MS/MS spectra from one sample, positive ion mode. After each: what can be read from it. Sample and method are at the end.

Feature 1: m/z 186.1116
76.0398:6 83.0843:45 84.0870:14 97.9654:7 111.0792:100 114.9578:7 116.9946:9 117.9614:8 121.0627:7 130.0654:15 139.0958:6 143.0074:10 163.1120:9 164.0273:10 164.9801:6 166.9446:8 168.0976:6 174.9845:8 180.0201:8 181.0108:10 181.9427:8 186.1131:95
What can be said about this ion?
Composition C9H16NO3+; not identified further. Retention 2.2 min.

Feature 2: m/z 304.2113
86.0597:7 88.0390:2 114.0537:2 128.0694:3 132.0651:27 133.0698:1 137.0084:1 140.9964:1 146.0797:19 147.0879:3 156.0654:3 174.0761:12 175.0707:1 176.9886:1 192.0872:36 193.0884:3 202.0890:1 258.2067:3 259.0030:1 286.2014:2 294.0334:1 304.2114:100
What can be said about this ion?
Ion C15H30NO5+, likely [M+H]+ of C15H29NO5; structure open. Class: Carboxylic acids and derivatives. Retention 2.7 min.

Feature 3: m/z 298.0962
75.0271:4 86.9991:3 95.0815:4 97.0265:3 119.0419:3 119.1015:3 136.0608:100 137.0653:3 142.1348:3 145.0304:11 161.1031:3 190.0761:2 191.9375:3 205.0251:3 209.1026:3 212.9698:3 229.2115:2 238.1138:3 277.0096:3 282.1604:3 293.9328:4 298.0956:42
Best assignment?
5'-methylthioadenosine, CSCC1OC(n2cnc3c(N)ncnc32)C(O)C1O or a close isomer (C11H15N5O3S, [M+H]+). Class: 5'-deoxyribonucleosides. Retention 1.9 min.
Candidates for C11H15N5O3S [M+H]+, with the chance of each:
5'-methylthioadenosine, CSCC1OC(n2cnc3c(N)ncnc32)C(O)C1O: 46%
none of these: 54%

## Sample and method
Sample origin: Mus musculus
Instrument: Bruker impact HD (Q-TOF)
Preparation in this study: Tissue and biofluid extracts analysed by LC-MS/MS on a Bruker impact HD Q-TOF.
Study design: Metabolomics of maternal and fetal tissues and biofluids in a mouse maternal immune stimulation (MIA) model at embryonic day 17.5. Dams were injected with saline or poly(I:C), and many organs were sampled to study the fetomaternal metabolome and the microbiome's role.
Sample metadata: time: embryonic day 17.5
Study: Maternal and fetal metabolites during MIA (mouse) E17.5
Tags: Microbiome, pregnancy, fetomaternal
